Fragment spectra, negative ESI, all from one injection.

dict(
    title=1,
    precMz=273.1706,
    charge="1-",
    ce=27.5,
    msms=[(59.0137,2,"C2H3O2-"),(61.9882,1),(83.0140,1,"C4H3O2-"),(99.9260,1),(116.9285,2),(125.0975,1,"C8H13O-"),(165.1283,1,"C11H17O-"),(191.1067,1),(209.1182,2,"C12H17O3- loss of C2H8O2"),(222.9099,1),(234.2363,1),(241.1451,3,"C13H21O4- loss of CH4O"),(266.7574,1),(273.1707,100,"C14H25O5- (precursor)")]
)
Ion formula C14H25O5-; adduct and structure open. (p = 0.99).

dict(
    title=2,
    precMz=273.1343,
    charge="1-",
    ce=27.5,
    msms=[(59.0138,100,"C2H3O2-"),(167.1074,5,"C10H15O2-")]
)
Ion formula probably C13H21O6-. (p = 0.83).

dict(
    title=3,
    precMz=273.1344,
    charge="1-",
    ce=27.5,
    msms=[(59.0138,100,"C2H3O2-"),(137.0973,10,"C9H13O-"),(153.0924,9,"C9H13O2-"),(155.1080,6,"C9H15O2-"),(213.1133,5,"C11H17O4- loss of C2H4O2"),(231.1237,47,"C11H19O5- loss of C2H2O")]
)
Likely formula C13H22O6 ([M-H]-, ion C13H21O6-). (p = 0.98).
Chance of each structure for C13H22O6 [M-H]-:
COC(=O)CCCCCCCC(OC(C)=O)C(=O)O (in silico) 0.10
not listed 0.90

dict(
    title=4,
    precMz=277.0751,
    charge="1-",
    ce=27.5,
    msms=[(96.9601,100,"HO4S-"),(233.0851,21,"C10H17O4S- loss of CO2"),(277.0750,60,"C11H17O6S- (precursor)")]
)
Likely formula C11H18O6S ([M-H]-, ion C11H17O6S-). (p = 0.99).

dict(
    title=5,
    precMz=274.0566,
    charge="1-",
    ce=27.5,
    msms=[(82.0298,7,"C4H4NO-"),(83.0138,5,"C4H3O2-"),(98.0249,11,"C4H4NO2-"),(101.0243,4,"C4H5O3-"),(102.0560,16,"C4H8NO2-"),(127.0035,6,"C5H3O4-"),(128.0354,100,"C5H6NO3-"),(146.0459,9,"C5H8NO4-"),(212.0563,17,"C9H10NO5- loss of CH2O3"),(228.0512,7,"C9H10NO6- loss of CH2O2"),(256.0462,20,"C10H10NO7- loss of H2O"),(274.0570,7,"C10H12NO8- (precursor)")]
)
Ion formula C10H12NO8-; adduct and structure open. (p = 0.99).

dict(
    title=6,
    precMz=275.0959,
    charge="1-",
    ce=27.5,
    msms=[(79.9573,25),(80.9652,10,"HO3S-"),(129.0192,2,"C5H5O4-"),(172.9913,9,"C6H5O4S-"),(188.0148,7,"C7H8O4S-•"),(260.0725,1),(275.0958,100,"C12H19O5S- (precursor)")]
)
Likely formula C12H20O5S ([M-H]-, ion C12H19O5S-). (p = 0.99).

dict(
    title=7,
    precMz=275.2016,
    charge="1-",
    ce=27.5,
    msms=[(231.2119,100,"C17H27- loss of CO2"),(232.2157,6),(275.2011,12,"C18H27O2- (precursor)")]
)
Ion formula C18H27O2-; adduct and structure open. Likely class: Fatty Acyls. (p = 1.00).

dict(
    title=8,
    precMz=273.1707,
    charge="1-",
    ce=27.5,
    msms=[(59.0138,2,"C2H3O2-"),(61.9882,1),(99.9258,1),(116.9287,2),(123.0812,1,"C8H11O-"),(125.0978,1,"C8H13O-"),(149.0611,1,"C9H9O2-"),(163.1135,1,"C11H15O-"),(191.1084,1,"C12H15O2- loss of C2H10O3"),(193.0770,1),(209.1180,3,"C12H17O3- loss of C2H8O2"),(237.7584,1),(241.1447,2,"C13H21O4- loss of CH4O"),(273.1707,100,"C14H25O5- (precursor)")]
)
Ion formula C14H25O5-; adduct and structure open. (p = 0.99).

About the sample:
Source given for the study: Begonia cucullata
Mass spectrometer: Q Exactive
Study: Reference metabolome of Begonia cucullata, several tissues, redundant spectra removed
